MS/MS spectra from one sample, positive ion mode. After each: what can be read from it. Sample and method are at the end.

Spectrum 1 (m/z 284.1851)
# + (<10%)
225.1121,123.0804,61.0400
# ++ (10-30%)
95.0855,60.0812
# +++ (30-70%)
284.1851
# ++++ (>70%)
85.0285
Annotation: acylcarnitine; CAR 8:2; C15H25NO4; [M+H]+. Observed at 2.8 min.
Peaks:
60.0812: C3H10N+
85.0285: C4H5O2+
95.0855: C7H11+
123.0804: C8H11O+
225.1121: C12H17O4+ loss of C3H9N
284.1851: C15H26NO4+ (precursor)

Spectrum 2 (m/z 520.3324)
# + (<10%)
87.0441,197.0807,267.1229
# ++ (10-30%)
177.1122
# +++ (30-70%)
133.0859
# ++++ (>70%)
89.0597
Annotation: C22H46O12, seen as [M+NH4]+. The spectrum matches undecaethylene glycol, OCCOCCOCCOCCOCCOCCOCCOCCOCCOCCOCCO (MSI level 2). Isomers are not excluded. Belongs to Organooxygen compounds. Observed at 2.9 min.
Peaks:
87.0441: C4H7O2+
89.0597: C4H9O2+ (piece *CCOCCO)
133.0859: C6H13O3+ (piece *CCOCCOCCO)
177.1122: C8H17O4+ (piece *CCOCCOCCOCCO)

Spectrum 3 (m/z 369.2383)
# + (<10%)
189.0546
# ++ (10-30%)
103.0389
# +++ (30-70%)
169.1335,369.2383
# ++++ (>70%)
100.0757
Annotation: Tentative composition C19H33N2O5+. Observed at 2.9 min.
Peaks:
100.0757: C5H10NO+
103.0389: C4H7O3+
169.1335: C9H17N2O+
189.0546: C11H9O3+
369.2383: C19H33N2O5+ (precursor)

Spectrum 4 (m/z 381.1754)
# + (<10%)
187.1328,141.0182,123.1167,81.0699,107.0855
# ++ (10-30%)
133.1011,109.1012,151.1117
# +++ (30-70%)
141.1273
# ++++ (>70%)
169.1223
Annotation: C16H29O10+; most likely C16H28O10 as [M+H]+. No structure assigned. Observed at 2.9 min.
Peaks:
81.0699: C6H9+
107.0855: C8H11+
109.1012: C8H13+
123.1167: C9H15+
133.1011: C10H13+
141.0182: C6H5O4+
141.1273: C9H17O+
151.1117: C10H15O+
169.1223: C10H17O2+
187.1328: C10H19O3+

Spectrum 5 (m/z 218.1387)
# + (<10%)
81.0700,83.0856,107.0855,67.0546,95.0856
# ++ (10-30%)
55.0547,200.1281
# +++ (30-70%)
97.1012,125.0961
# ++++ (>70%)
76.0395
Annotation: The ion is C10H20NO4+. Likely class: Carboxylic acids and derivatives. Observed at 2.9 min.
Peaks:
55.0547: C4H7+
67.0546: C5H7+
76.0395: C2H6NO2+
81.0700: C6H9+
83.0856: C6H11+
95.0856: C7H11+
97.1012: C7H13+
107.0855: C8H11+
125.0961: C8H13O+ loss of C2H7NO3
200.1281: C10H18NO3+ loss of H2O

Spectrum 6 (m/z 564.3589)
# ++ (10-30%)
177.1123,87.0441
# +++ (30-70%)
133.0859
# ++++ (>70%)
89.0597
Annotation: [M+NH4]+, C24H50O13, C(COCCOCCOCCOCCOCCOCCO)OCCOCCOCCOCCOCCO, dodecaethylene glycol [level 2] Isomers are not excluded. (Organic oxygen compounds / Organooxygen compounds). Observed at 3.0 min.
Peaks:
87.0441: C4H7O2+
89.0597: C4H9O2+ (piece *CCOCCO)
133.0859: C6H13O3+ (piece *CCOCCOCCO)
177.1123: C8H17O4+ (piece *CCOCCOCCOCCO)

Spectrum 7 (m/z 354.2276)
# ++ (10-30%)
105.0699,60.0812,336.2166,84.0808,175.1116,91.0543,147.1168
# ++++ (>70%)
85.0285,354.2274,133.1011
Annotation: Lipid: CAR 12:3;O (C19H31NO5, [M+H]+). Only the carbons, unsaturation and extra oxygens of the chain are known. Observed at 3.0 min.
Peaks:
60.0812: C3H10N+
84.0808: C5H10N+
85.0285: C4H5O2+
91.0543: C7H7+
105.0699: C8H9+
133.1011: C10H13+
147.1168: C11H15+
175.1116: C12H15O+
336.2166: C19H30NO4+ loss of H2O
354.2274: C19H32NO5+ (precursor)

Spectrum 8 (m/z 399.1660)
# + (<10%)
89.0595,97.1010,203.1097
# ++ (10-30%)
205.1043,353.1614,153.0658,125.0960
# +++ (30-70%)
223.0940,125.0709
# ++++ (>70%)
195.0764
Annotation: C20H23N4O5+; most likely C20H22N4O5 as [M+H]+. No structure assigned. Likely class: Carboxylic acids and derivatives. Observed at 3.0 min.
Chance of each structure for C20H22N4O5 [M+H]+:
O=C(CC1NC(=O)C2CCCN2C1=O)NC(Cc1c[nH]c2ccccc12)C(=O)O (in silico) 0.21
other 0.79
Peaks:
97.1010: C7H13+
125.0709: C6H9N2O+
125.0960: C8H13O+
153.0658: C7H9N2O2+
195.0764: C9H11N2O3+
223.0940: C10H13N3O3+•
353.1614: C19H21N4O3+ loss of CH2O2

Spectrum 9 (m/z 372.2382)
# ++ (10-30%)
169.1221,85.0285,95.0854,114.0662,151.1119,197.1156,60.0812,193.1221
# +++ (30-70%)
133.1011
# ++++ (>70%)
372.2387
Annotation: [M+H]+ of CAR 12:2;O2, C19H33NO6 (rule-based lipid annotation). Only the carbons, unsaturation and extra oxygens of the chain are known. Observed at 3.0 min.
Peaks:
60.0812: C3H10N+
85.0285: C4H5O2+
95.0854: C7H11+
133.1011: C10H13+
151.1119: C10H15O+
169.1221: C10H17O2+
193.1221: C12H17O2+
372.2387: C19H34NO6+ (precursor)

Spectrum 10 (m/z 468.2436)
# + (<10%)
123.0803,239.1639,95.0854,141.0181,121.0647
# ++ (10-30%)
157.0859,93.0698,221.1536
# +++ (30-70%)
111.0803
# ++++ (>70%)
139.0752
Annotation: C20H38NO11+; most likely C20H34O11 as [M+NH4]+. No structure assigned. Observed at 3.0 min.
Peaks:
93.0698: C7H9+
95.0854: C7H11+
111.0803: C7H11O+
121.0647: C8H9O+
123.0803: C8H11O+
139.0752: C8H11O2+
141.0181: C6H5O4+
157.0859: C8H13O3+
221.1536: C14H21O2+
239.1639: C14H23O3+

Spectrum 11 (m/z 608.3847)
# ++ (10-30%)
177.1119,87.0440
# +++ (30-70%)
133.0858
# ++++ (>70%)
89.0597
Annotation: Tentative: HO-PEG13-OH (C26H54O14, [M+NH4]+), OCCOCCOCCOCCOCCOCCOCCOCCOCCOCCOCCOCCOCCO, or a close isomer. Observed at 3.0 min.
Peaks:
87.0440: C4H7O2+
89.0597: C4H9O2+
133.0858: C6H13O3+
177.1119: C8H17O4+

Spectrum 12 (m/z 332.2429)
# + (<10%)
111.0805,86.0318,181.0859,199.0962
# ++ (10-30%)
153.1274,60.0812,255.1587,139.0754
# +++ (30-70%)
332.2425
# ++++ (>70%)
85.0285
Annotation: CAR 10:0;O, C17H33NO5, [M+H]+; acylcarnitine by its class-specific fragments. Observed at 3.1 min.
Peaks:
60.0812: C3H10N+
85.0285: C4H5O2+
111.0805: C7H11O+
139.0754: C8H11O2+
153.1274: C10H17O+
181.0859: C10H13O3+
255.1587: C14H23O4+ loss of C3H11NO
332.2425: C17H34NO5+ (precursor)

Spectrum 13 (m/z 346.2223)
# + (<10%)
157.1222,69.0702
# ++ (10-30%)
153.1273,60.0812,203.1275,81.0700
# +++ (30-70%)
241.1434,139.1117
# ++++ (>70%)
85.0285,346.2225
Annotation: acylcarnitine; CAR 10:1;O2; C17H31NO6; [M+H]+. Only the carbons, unsaturation and extra oxygens of the chain are known. Observed at 3.1 min.
Peaks:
60.0812: C3H10N+
69.0702: C5H9+
81.0700: C6H9+
85.0285: C4H5O2+
139.1117: C9H15O+
153.1273: C10H17O+
157.1222: C9H17O2+
203.1275: C10H19O4+
241.1434: C13H21O4+
346.2225: C17H32NO6+ (precursor)

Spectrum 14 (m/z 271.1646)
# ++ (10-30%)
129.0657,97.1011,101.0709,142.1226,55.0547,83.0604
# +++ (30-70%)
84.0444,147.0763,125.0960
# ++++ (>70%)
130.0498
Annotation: The ion is C13H23N2O4+. Likely class: Carboxylic acids and derivatives. Observed at 3.1 min.
Peaks:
55.0547: C4H7+
83.0604: C4H7N2+
84.0444: C4H6NO+
97.1011: C7H13+
101.0709: C4H9N2O+
125.0960: C8H13O+
129.0657: C5H9N2O2+
130.0498: C5H8NO3+
142.1226: C8H16NO+
147.0763: C5H11N2O3+

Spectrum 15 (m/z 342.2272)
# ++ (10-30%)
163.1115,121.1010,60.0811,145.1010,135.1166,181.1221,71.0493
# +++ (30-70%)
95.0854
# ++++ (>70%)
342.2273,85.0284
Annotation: Lipid: CAR 11:2;O (C18H31NO5, [M+H]+). Observed at 3.1 min.
Peaks:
60.0811: C3H10N+
71.0493: C4H7O+
85.0284: C4H5O2+
95.0854: C7H11+
121.1010: C9H13+
135.1166: C10H15+
145.1010: C11H13+
163.1115: C11H15O+
181.1221: C11H17O2+
342.2273: C18H32NO5+ (precursor)

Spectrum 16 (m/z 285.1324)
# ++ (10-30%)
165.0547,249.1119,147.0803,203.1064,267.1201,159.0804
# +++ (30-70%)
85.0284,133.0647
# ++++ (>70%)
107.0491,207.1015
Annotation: The ion is C14H21O6+. Observed at 3.1 min.
Peaks:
85.0284: C4H5O2+
107.0491: C7H7O+
133.0647: C9H9O+
147.0803: C10H11O+
159.0804: C11H11O+
165.0547: C9H9O3+
203.1064: C13H15O2+ loss of CH6O4
207.1015: C12H15O3+ loss of C2H6O3
249.1119: C14H17O4+ loss of 2 H2O

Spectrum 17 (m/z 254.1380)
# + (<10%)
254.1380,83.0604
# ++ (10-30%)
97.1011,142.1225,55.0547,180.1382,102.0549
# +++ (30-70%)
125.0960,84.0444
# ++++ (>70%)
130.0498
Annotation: The ion is C13H20NO4+. Likely class: Carboxylic acids and derivatives. Observed at 3.2 min.
Peaks:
55.0547: C4H7+
84.0444: C4H6NO+
97.1011: C7H13+
102.0549: C4H8NO2+
125.0960: C8H13O+
130.0498: C5H8NO3+
142.1225: C8H16NO+
180.1382: C11H18NO+ loss of C2H2O3
254.1380: C13H20NO4+ (precursor)

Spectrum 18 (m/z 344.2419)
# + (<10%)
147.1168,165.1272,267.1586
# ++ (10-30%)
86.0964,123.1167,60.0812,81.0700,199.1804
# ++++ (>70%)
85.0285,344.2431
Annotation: Level 3: CAR 11:1;O | C18H33NO5 | [M+H]+. Only the carbons, unsaturation and extra oxygens of the chain are known. Observed at 3.2 min.
Peaks:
60.0812: C3H10N+
81.0700: C6H9+
85.0285: C4H5O2+
86.0964: C5H12N+
123.1167: C9H15+
147.1168: C11H15+
165.1272: C11H17O+
267.1586: C15H23O4+ loss of C3H11NO
344.2431: C18H34NO5+ (precursor)

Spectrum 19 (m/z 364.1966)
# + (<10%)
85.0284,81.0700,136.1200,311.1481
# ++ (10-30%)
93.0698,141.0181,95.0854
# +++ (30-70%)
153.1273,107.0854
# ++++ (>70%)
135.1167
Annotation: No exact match. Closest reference: 2-(hydroxymethyl)-6-(6-hydroxy-6-methyl-3-propan-2-ylcyclohex-3-en-1-yl)oxyoxane-3,4,5-triol, CC(C)C1=CCC(C)(O)C(OC2OC(CO)C(O)C(O)C2O)C1 ([M+NH4]+ 350.2173), shifted by +13.9793 (+O -H2). That gives C16H26O8 ([M+NH4]+). Reads as CH2 oxidized to a carbonyl. Treat the relationship as a lead only. Observed at 3.2 min.
Peaks:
81.0700: C6H9+
85.0284: C4H5O2+
93.0698: C7H9+
95.0854: C7H11+
107.0854: C8H11+
135.1167: C10H15+
141.0181: C6H5O4+
153.1273: C10H17O+

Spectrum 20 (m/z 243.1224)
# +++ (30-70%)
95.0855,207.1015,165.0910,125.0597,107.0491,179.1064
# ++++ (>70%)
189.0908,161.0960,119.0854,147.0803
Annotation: C12H19O5+; most likely C12H18O5 as [M+H]+. No structure assigned. Observed at 3.2 min.
Peaks:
95.0855: C7H11+
107.0491: C7H7O+
119.0854: C9H11+
125.0597: C7H9O2+
147.0803: C10H11O+ loss of C2H8O4
161.0960: C11H13O+ loss of CH6O4
165.0910: C10H13O2+ loss of C2H6O3
179.1064: C11H15O2+ loss of CH2O2 + H2O
189.0908: C12H13O2+ loss of 3 H2O
207.1015: C12H15O3+ loss of 2 H2O

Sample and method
Organism or sample type: Homo sapiens
Acquired on: Q Exactive
Preparation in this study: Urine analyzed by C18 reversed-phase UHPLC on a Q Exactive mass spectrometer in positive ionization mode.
Method: C18 RP-UHPLC positive mode, Q Exactive
Clinical group: type 1 diabetes
Material: urine
Data set: SEED Grants - - Urine
Repository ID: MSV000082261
